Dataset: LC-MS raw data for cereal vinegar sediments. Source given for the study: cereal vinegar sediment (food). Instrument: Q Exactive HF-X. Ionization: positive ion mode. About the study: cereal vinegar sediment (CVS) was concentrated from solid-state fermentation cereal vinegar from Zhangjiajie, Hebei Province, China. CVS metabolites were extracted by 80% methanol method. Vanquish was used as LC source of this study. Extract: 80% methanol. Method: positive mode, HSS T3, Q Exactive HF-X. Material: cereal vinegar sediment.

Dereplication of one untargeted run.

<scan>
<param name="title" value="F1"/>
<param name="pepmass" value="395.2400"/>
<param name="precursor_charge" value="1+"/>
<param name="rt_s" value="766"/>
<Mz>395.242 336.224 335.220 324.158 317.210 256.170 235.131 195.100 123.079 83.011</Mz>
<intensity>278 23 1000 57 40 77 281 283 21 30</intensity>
<ion>"C20H36NaO6+ (precursor)" "" "C18H32NaO4+ (C2H4O2 lost)" "" "" "" "C12H20NaO3+" "C9H16NaO3+" "" ""</ion>
</scan>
Likely formula C20H36O6 ([M+Na]+, ion C20H36NaO6+).
Ranked candidates for C20H36O6 [M+Na]+: CCCCCC(O)C(C=CC(O)CCCCCCCC(=O)O)OC(C)=O (in silico): 7%; CCCCCC(OC(C)=O)C(O)C=CC(O)CCCCCCCC(=O)O (in silico): 3%; none of these: 90%

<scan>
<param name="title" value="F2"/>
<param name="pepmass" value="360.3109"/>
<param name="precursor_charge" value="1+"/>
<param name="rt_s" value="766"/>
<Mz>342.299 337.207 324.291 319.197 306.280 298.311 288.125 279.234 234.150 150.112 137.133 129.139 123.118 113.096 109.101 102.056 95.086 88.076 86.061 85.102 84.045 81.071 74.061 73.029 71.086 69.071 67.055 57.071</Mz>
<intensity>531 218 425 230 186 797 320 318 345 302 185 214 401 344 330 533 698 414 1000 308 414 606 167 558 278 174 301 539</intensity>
<ion>"" "" "C20H38NO2+ (2 H2O lost)" "" "C20H36NO+ (3 H2O lost)" "C19H40NO+ (CH2O3 lost)" "" "C18H31O2+ (C2H11NO2 lost)" "" "C6H16NO3+" "C10H17+" "" "C9H15+" "C7H13O+" "C8H13+" "C4H8NO2+" "C7H11+" "C4H10NO+" "C4H8NO+" "C6H13+" "C4H6NO+" "C6H9+" "C3H8NO+" "C3H5O2+" "C5H11+" "C5H9+" "C5H7+" "C4H9+"</ion>
</scan>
Composition C20H42NO4+; not identified further.

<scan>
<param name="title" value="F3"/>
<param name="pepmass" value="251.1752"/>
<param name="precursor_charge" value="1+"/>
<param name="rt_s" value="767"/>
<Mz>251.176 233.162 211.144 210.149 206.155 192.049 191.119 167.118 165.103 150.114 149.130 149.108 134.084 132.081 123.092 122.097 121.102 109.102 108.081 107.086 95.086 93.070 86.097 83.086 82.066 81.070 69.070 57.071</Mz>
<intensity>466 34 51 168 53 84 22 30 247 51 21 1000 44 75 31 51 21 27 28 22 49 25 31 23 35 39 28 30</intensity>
<ion>"C14H23N2O2+ (precursor)" "" "C11H19N2O2+ (C3H4 lost)" "C12H20NO2+ (C2H3N lost)" "C13H20NO+ (CH3NO lost)" "" "" "" "C9H13N2O+ (C5H10O lost)" "" "" "C9H13N2+" "" "C9H10N+" "" "C8H12N+" "" "" "" "" "C7H11+" "" "" "" "" "" "" ""</ion>
</scan>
Composition C14H23N2O2+; not identified further.

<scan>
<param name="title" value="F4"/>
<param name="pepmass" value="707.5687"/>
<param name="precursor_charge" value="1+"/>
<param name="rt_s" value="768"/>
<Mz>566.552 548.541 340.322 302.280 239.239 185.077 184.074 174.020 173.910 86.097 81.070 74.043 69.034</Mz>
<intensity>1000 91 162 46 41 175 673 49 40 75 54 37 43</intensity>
<ion>"C36H72NO3+" "" "C21H42NO2+" "" "" "" "C5H15NO4P+" "" "" "C5H12N+" "C6H9+" "" "C4H5O+"</ion>
</scan>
Composition C38H80N2O7P+; not identified further.

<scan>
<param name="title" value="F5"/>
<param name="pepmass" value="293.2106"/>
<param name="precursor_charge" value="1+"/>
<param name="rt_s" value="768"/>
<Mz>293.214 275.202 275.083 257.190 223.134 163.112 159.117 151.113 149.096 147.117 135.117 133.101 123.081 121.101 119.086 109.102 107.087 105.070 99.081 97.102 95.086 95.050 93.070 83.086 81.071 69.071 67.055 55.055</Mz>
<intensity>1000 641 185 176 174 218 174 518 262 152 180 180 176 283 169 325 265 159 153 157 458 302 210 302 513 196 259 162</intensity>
<ion>"C18H29O3+ (precursor)" "C18H27O2+ (H2O lost)" "" "C18H25O+ (2 H2O lost)" "C13H19O3+ (C5H10 lost)" "C11H15O+" "C12H15+" "C10H15O+" "C10H13O+" "C11H15+" "C10H15+" "C10H13+" "C8H11O+" "C9H13+" "C9H11+" "C8H13+" "C8H11+" "C8H9+" "C6H11O+" "C7H13+" "C7H11+" "C6H7O+" "C7H9+" "C6H11+" "C6H9+" "C5H9+" "C5H7+" "C4H7+"</ion>
</scan>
Composition C18H29O3+; not identified further.

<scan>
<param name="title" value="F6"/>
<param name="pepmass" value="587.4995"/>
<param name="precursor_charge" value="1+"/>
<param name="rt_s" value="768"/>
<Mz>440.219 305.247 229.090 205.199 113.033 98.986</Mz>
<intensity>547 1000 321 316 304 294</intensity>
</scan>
Unassigned.

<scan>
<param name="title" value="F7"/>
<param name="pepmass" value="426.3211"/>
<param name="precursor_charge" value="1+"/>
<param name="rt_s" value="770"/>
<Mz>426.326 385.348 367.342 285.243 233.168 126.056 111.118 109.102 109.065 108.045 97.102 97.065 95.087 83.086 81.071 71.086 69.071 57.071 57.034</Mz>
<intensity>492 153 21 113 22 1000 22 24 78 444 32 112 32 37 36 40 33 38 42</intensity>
<ion>"C24H44NO5+ (precursor)" "" "" "C17H33O3+" "" "C6H8NO2+" "" "" "C7H9O+" "C6H6NO+" "" "C6H9O+" "" "" "" "C5H11+" "" "" "C3H5O+"</ion>
</scan>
Composition C24H44NO5+; not identified further.

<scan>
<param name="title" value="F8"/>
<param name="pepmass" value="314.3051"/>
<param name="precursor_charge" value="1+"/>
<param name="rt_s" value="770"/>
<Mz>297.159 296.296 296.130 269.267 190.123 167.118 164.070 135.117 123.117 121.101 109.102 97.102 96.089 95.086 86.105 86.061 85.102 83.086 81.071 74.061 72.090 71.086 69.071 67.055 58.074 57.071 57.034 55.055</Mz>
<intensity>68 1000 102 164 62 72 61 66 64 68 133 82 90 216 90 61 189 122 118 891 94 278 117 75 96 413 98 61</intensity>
<ion>"" "C19H38NO+ (H2O lost)" "" "" "" "" "" "C10H15+" "C9H15+" "C9H13+" "C8H13+" "C7H13+" "" "C7H11+" "" "C4H8NO+" "C6H13+" "C6H11+" "C6H9+" "C3H8NO+" "" "C5H11+" "C5H9+" "C5H7+" "" "C4H9+" "C3H5O+" "C4H7+"</ion>
</scan>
Composition C19H40NO2+; not identified further.

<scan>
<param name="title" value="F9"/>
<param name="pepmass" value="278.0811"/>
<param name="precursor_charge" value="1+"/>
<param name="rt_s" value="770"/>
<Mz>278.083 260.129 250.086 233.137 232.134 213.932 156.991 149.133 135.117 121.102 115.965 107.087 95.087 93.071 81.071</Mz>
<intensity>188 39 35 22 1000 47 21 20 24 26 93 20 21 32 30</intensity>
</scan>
Not annotated.

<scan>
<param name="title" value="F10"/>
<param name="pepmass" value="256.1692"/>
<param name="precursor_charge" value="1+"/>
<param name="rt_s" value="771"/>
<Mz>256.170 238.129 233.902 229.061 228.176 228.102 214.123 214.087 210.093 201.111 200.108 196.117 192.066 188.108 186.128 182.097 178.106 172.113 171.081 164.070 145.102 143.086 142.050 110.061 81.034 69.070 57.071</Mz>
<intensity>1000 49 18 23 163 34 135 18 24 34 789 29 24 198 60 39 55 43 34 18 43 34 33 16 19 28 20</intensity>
<ion>"C17H22NO+ (precursor)" "" "" "" "C16H22N+ (CO lost)" "" "C14H16NO+ (C3H6 lost)" "" "" "" "C13H14NO+ (C4H8 lost)" "" "" "C12H14NO+ (C5H8 lost)" "C13H16N+ (C4H6O lost)" "C13H12N+ (C4H10O lost)" "" "C12H14N+ (C5H8O lost)" "C12H11O+ (C5H11N lost)" "" "C11H13+" "C11H11+" "" "" "" "" ""</ion>
</scan>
Composition C17H22NO+; not identified further.

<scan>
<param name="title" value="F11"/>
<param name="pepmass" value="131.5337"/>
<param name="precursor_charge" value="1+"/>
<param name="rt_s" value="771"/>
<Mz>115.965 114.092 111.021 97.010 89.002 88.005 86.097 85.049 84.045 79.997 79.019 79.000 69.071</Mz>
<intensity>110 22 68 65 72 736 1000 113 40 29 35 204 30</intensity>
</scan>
Not annotated.

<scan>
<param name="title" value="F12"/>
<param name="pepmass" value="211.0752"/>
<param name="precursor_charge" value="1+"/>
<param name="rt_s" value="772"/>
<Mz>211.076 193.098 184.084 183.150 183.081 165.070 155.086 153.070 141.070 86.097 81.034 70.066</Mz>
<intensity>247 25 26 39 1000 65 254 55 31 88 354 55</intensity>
<ion>"C14H11O2+ (precursor)" "" "" "" "C13H11O+ (CO lost)" "C13H9+ (CH2O2 lost)" "C12H11+ (C2O2 lost)" "C12H9+ (C2H2O2 lost)" "" "" "C5H5O+" ""</ion>
</scan>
Composition C14H11O2+; not identified further.

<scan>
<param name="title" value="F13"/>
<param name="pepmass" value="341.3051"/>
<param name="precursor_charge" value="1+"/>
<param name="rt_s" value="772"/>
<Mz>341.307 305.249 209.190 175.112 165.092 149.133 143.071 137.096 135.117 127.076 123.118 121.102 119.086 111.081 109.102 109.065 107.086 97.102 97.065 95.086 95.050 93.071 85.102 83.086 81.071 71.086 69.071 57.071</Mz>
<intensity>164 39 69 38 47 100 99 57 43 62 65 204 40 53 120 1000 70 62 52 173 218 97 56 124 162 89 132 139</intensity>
<ion>"C21H41O3+ (precursor)" "" "C14H25O+" "" "" "C11H17+" "C7H11O3+" "C9H13O+" "C10H15+" "C7H11O2+" "C9H15+" "C9H13+" "C9H11+" "C7H11O+" "C8H13+" "C7H9O+" "C8H11+" "C7H13+" "C6H9O+" "C7H11+" "C6H7O+" "C7H9+" "C6H13+" "C6H11+" "C6H9+" "C5H11+" "C5H9+" "C4H9+"</ion>
</scan>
Likely formula C21H40O3 ([M+H]+, ion C21H41O3+).

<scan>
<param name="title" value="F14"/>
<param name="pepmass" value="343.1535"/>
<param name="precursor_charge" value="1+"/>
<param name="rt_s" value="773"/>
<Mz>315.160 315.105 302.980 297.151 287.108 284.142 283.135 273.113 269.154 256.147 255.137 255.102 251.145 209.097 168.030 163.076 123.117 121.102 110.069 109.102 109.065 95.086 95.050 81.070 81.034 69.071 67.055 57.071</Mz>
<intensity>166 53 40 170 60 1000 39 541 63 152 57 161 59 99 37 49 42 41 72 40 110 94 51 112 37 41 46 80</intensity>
<ion>"C19H23O4+ (CO lost)" "" "" "" "" "C18H20O3+•" "" "C16H17O4+ (C4H6O lost)" "C18H21O2+ (C2H2O3 lost)" "C17H20O2+•" "" "C16H15O3+ (C4H8O2 lost)" "C18H19O+ (C2H4O4 lost)" "C15H13O+" "" "C10H11O2+" "C9H15+" "C9H13+" "" "" "C7H9O+" "C7H11+" "C6H7O+" "C6H9+" "" "C5H9+" "C5H7+" "C4H9+"</ion>
</scan>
Composition C20H23O5+; not identified further.

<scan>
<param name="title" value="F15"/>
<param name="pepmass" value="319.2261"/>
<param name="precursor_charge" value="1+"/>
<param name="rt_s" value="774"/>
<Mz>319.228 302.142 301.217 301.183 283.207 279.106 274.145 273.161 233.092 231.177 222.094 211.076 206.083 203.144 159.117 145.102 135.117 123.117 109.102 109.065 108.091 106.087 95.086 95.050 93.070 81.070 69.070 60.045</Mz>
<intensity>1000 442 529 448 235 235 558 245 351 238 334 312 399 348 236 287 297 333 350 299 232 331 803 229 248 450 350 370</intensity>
<ion>"C20H31O3+ (precursor)" "" "C20H29O2+ (H2O lost)" "" "C20H27O+ (2 H2O lost)" "" "" "" "" "" "" "" "" "C14H19O+" "C12H15+" "C11H13+" "C10H15+" "C9H15+" "C8H13+" "C7H9O+" "" "" "C7H11+" "C6H7O+" "C7H9+" "C6H9+" "C5H9+" ""</ion>
</scan>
Composition C20H31O3+; not identified further.

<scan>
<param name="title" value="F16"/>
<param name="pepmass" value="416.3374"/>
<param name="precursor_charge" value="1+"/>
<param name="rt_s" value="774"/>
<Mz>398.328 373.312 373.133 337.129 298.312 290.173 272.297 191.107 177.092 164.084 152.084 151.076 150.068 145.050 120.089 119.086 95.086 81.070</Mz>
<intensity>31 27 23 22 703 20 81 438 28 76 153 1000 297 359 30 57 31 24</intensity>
<ion>"" "" "" "" "C19H40NO+" "" "" "C12H15O2+" "" "" "C9H12O2+•" "C9H11O2+" "C9H10O2+•" "C6H9O4+" "" "C9H11+" "" ""</ion>
</scan>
Formula only (level 4): C23H45NO5, [M+H]+.

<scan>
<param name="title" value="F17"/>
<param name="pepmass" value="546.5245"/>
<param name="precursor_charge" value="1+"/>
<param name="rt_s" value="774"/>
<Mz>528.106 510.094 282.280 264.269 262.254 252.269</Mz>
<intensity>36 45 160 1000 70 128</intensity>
<ion>"" "" "C18H36NO+" "C18H34N+" "C18H32N+" "C17H34N+"</ion>
</scan>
Head-group and chain ions give ceramide: Cer 18:1;O2/18:1, C36H69NO3, [M+H-H2O]+.

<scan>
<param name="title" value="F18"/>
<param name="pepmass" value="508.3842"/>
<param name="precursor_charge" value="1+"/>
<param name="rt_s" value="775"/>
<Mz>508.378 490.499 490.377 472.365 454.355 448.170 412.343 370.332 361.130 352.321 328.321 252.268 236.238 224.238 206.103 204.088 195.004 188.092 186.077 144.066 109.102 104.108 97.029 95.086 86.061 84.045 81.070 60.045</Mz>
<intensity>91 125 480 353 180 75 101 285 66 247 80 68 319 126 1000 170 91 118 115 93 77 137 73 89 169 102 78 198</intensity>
<ion>"" "" "C26H52NO7+ (H2O lost)" "C26H50NO6+ (2 H2O lost)" "C26H48NO5+ (3 H2O lost)" "" "C24H46NO4+ (C2H8O4 lost)" "" "" "" "" "" "C16H30N+" "C15H30N+" "C8H16NO5+" "C8H14NO5+" "" "C8H14NO4+" "C8H12NO4+" "C6H10NO3+" "C8H13+" "C5H14NO+" "C5H5O2+" "C7H11+" "C4H8NO+" "C4H6NO+" "C6H9+" "C2H6NO+"</ion>
</scan>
Likely formula C26H53NO8 ([M+H]+, ion C26H54NO8+).

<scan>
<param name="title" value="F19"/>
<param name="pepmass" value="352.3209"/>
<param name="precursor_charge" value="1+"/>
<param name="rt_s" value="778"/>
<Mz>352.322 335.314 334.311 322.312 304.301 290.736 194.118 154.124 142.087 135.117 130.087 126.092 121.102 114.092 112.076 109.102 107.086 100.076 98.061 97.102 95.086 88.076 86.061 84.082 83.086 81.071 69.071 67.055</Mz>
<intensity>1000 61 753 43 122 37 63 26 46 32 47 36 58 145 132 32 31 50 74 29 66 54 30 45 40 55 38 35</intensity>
<ion>"C22H42NO2+ (precursor)" "" "C22H40NO+ (H2O lost)" "C21H40NO+ (CH2O lost)" "C21H38N+ (CH4O2 lost)" "" "" "" "C7H12NO2+" "C10H15+" "C6H12NO2+" "C7H12NO+" "C9H13+" "C6H12NO+" "C6H10NO+" "C8H13+" "C8H11+" "C5H10NO+" "C5H8NO+" "" "C7H11+" "C4H10NO+" "C4H8NO+" "C5H10N+" "C6H11+" "C6H9+" "C5H9+" "C5H7+"</ion>
</scan>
Composition C22H42NO2+; not identified further.

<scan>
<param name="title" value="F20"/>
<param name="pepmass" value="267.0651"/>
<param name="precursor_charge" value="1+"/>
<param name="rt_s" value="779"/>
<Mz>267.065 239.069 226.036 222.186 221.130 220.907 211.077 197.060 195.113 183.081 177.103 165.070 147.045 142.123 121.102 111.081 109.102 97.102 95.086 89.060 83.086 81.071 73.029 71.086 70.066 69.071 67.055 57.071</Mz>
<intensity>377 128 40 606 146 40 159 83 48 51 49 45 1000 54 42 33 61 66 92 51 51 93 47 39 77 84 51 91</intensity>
<ion>"C16H11O4+ (precursor)" "" "" "" "" "" "C14H11O2+ (C2O2 lost)" "C13H9O2+ (C3H2O2 lost)" "" "C13H11O+ (C3O3 lost)" "" "C13H9+" "C9H7O2+" "" "" "" "" "" "" "" "" "" "" "" "" "" "" ""</ion>
</scan>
Composition C16H11O4+; not identified further.

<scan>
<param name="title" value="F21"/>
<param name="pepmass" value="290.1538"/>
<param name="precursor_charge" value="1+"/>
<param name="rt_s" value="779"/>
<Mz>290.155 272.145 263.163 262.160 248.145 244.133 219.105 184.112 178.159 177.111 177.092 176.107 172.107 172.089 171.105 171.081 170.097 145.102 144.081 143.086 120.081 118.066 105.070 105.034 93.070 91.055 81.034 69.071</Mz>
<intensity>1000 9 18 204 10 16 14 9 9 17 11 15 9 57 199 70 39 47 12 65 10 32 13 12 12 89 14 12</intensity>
<ion>"C20H20NO+ (precursor)" "C20H18N+ (H2O lost)" "" "C19H20N+ (CO lost)" "C18H18N+ (C2H2O lost)" "" "" "C13H14N+" "" "" "" "C11H14NO+" "" "C12H12O+•" "C12H13N+•" "C12H11O+" "C12H12N+" "C11H13+" "C10H10N+" "C11H11+" "C8H10N+" "C8H8N+" "C8H9+" "C7H5O+" "C7H9+" "C7H7+" "C5H5O+" "C5H9+"</ion>
</scan>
Best ion formula, uncertain: C20H20NO+.

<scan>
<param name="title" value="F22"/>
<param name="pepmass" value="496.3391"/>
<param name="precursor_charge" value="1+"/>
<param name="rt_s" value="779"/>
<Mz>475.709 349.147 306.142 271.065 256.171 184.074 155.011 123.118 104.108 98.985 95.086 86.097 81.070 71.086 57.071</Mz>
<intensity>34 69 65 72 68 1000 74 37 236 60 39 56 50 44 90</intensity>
<ion>"" "" "" "" "C17H22NO+" "C5H15NO4P+" "C3H8O5P+" "" "C5H14NO+" "H4O4P+" "" "C5H12N+" "C6H9+" "C5H11+" "C4H9+"</ion>
</scan>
LPC 16:0, C24H50NO7P, [M+H]+; lysophosphatidylcholine by its class-specific fragments.
